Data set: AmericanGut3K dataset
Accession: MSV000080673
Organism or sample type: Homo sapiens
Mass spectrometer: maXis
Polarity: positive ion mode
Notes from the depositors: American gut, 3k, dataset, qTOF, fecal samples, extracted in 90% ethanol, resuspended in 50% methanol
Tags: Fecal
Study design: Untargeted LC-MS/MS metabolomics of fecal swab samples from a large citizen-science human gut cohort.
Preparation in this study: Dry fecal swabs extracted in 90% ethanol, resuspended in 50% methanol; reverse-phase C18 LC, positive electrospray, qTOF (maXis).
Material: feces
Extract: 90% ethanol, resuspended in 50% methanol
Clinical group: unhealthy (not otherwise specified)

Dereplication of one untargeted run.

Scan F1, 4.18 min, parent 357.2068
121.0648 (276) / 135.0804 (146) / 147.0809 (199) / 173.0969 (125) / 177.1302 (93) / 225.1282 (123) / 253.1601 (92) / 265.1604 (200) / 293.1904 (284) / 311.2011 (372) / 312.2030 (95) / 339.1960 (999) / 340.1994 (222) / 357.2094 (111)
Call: Composition C22H29O4+; not identified further.
Peaks:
  121.0648: C8H9O+
  135.0804: C9H11O+
  147.0809: C10H11O+
  173.0969: C12H13O+
  225.1282: C16H17O+
  253.1601: C18H21O+
  265.1604: C19H21O+ loss of C3H8O3
  293.1904: C21H25O+ loss of CH2O2 + H2O
  311.2011: C21H27O2+ loss of CH2O2
  339.1960: C22H27O3+ loss of H2O
  357.2094: C22H29O4+ precursor

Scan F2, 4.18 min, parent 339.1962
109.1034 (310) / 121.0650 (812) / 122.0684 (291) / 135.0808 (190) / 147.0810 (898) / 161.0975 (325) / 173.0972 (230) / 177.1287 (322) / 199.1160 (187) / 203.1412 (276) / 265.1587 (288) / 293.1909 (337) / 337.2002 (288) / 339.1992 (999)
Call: Composition C22H27O3+; not identified further.
Peaks:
  121.0650: C8H9O+
  135.0808: C9H11O+
  147.0810: C10H11O+
  161.0975: C11H13O+
  173.0972: C12H13O+
  177.1287: C12H17O+
  265.1587: C19H21O+ loss of C3H6O2
  293.1909: C21H25O+ loss of CH2O2
  339.1992: C22H27O3+ precursor
Ranked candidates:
  vamorolone, CC1CC2C3CCC4=CC(=O)C=CC4(C)C3=CCC2(C)C1(O)C(=O)CO as [M+H-H2O]+ 0.26
  CC12C=CC(=O)C=C1CCC1C2C=CC2(C)C1CCC21CCC(=O)O1 as [M+H]+ 0.14
  CC1CC2C3CCC4=CC(=O)C=CC4(C)C3C(O)CC2(C)C1(O)C(=O)CO as [M+H-2H2O]+ 0.03
  none of these 0.57

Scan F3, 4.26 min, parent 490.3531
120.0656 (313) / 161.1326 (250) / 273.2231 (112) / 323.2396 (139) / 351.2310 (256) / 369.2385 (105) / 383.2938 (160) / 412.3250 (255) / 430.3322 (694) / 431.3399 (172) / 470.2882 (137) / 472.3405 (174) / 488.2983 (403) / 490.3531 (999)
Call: Composition C29H48NO5+; not identified further.
Peaks:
  120.0656: C4H10NO3+
  161.1326: C12H17+
  273.2231: C19H29O+
  412.3250: C27H42NO2+ loss of C2H6O3
  430.3322: C27H44NO3+ loss of C2H4O2
  431.3399: C27H45NO3+•
  490.3531: C29H48NO5+ precursor
Ranked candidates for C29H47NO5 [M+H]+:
  CC(=O)OC1CC2C3CCC4C(=O)C(O)CCC4(C)C3CCC2(C)C1C(C)C1NCC(C)CC1O 0.14
  none of these 0.86

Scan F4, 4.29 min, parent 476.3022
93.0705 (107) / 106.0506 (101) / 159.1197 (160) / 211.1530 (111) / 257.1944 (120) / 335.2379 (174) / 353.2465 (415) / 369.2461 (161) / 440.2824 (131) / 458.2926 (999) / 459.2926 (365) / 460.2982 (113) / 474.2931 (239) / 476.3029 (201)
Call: Composition C27H42NO6+; not identified further.
Peaks:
  93.0705: C7H9+
  106.0506: C3H8NO3+
  335.2379: C24H31O+
  369.2461: C24H33O3+
  440.2824: C27H38NO4+ loss of 2 H2O
  458.2926: C27H40NO5+ loss of H2O
  476.3029: C27H42NO6+ precursor

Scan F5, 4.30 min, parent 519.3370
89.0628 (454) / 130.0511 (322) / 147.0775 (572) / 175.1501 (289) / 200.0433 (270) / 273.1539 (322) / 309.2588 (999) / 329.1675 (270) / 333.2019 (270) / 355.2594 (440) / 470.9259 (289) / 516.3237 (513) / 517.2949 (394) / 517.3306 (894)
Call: Not annotated.

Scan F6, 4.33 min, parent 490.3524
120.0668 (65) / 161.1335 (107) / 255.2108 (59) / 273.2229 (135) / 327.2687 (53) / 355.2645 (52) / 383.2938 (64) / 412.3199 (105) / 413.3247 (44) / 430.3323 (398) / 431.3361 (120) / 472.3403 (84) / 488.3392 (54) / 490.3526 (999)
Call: Ion C29H48NO5+, likely [M+H]+ of C29H47NO5; structure open.
Peaks:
  120.0668: C4H10NO3+
  161.1335: C12H17+
  255.2108: C19H27+
  273.2229: C19H29O+
  327.2687: C23H35O+
  355.2645: C24H35O2+
  430.3323: C27H44NO3+ loss of C2H4O2
  490.3526: C29H48NO5+ precursor

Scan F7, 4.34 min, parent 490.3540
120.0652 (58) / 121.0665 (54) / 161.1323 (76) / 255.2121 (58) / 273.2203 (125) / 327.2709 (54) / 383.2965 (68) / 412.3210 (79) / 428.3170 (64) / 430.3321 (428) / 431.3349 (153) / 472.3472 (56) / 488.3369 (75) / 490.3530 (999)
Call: Ion C29H48NO5+, likely [M+H]+ of C29H47NO5; structure open.
Peaks:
  120.0652: C4H10NO3+
  255.2121: C19H27+
  327.2709: C23H35O+
  383.2965: C26H39O2+
  428.3170: C27H42NO3+ loss of C2H6O2
  430.3321: C27H44NO3+ loss of C2H4O2
  472.3472: C29H46NO4+ loss of H2O
  490.3530: C29H48NO5+ precursor

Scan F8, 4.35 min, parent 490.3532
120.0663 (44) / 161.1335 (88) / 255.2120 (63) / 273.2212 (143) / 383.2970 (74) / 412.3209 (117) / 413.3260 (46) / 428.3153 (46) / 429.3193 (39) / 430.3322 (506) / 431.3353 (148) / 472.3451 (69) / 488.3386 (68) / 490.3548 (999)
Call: Composition C29H48NO5+; not identified further.
Peaks:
  120.0663: C4H10NO3+
  161.1335: C12H17+
  255.2120: C19H27+
  273.2212: C19H29O+
  383.2970: C26H39O2+
  430.3322: C27H44NO3+ loss of C2H4O2
  472.3451: C29H46NO4+ loss of H2O
  490.3548: C29H48NO5+ precursor

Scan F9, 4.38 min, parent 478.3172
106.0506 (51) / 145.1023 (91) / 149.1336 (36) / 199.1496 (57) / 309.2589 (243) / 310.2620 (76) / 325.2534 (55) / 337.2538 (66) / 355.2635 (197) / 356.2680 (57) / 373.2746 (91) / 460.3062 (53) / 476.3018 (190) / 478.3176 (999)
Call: Ion C27H44NO6+, likely [M+H]+ of C27H43NO6; structure open.
Peaks:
  106.0506: C3H8NO3+
  145.1023: C11H13+
  149.1336: C11H17+
  199.1496: C15H19+
  309.2589: C23H33+
  325.2534: C23H33O+
  337.2538: C24H33O+
  355.2635: C24H35O2+
  373.2746: C24H37O3+
  460.3062: C27H42NO5+ loss of H2O
  478.3176: C27H44NO6+ precursor
Ranked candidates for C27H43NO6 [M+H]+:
  CC(CCC(=O)NC(CO)C(=O)O)C1CCC2C3CCC4CC(O)CCC4(C)C3CC(=O)C12C (in silico) 0.16
  none of these 0.84

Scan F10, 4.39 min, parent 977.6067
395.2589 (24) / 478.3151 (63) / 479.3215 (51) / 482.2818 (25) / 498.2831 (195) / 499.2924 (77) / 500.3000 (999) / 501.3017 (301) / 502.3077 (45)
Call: Ion C54H86N2NaO12+, likely [2M+Na]+ of C27H43NO6; structure open. This ion alone may not settle the call.

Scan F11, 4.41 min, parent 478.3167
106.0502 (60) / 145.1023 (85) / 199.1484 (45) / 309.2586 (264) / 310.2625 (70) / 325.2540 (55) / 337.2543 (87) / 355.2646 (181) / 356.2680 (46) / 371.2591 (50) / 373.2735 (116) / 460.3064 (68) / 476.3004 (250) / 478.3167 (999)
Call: Ion C27H44NO6+, likely [M+H]+ of C27H43NO6; structure open. Likely class: Steroids and steroid derivatives.
Peaks:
  106.0502: C3H8NO3+
  145.1023: C11H13+
  199.1484: C15H19+
  309.2586: C23H33+
  325.2540: C23H33O+
  337.2543: C24H33O+
  355.2646: C24H35O2+
  371.2591: C24H35O3+
  373.2735: C24H37O3+
  460.3064: C27H42NO5+ loss of H2O
  478.3167: C27H44NO6+ precursor
Ranked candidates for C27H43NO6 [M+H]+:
  CC(CCC(=O)NC(CO)C(=O)O)C1CCC2C3CCC4CC(O)CCC4(C)C3CC(=O)C12C (in silico) 0.16
  none of these 0.84

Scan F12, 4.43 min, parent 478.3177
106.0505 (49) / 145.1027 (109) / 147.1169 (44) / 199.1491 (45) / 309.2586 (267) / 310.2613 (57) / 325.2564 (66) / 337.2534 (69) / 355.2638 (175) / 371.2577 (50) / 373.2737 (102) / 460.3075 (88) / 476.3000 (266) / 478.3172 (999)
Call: Ion C27H44NO6+, likely [M+H]+ of C27H43NO6; structure open.
Peaks:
  106.0505: C3H8NO3+
  145.1027: C11H13+
  147.1169: C11H15+
  199.1491: C15H19+
  309.2586: C23H33+
  325.2564: C23H33O+
  337.2534: C24H33O+
  355.2638: C24H35O2+
  371.2577: C24H35O3+
  373.2737: C24H37O3+
  460.3075: C27H42NO5+ loss of H2O
  478.3172: C27H44NO6+ precursor
Ranked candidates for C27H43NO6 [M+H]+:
  CC(CCC(=O)NC(CO)C(=O)O)C1CCC2C3CCC4CC(O)CCC4(C)C3CC(=O)C12C (in silico) 0.16
  none of these 0.84
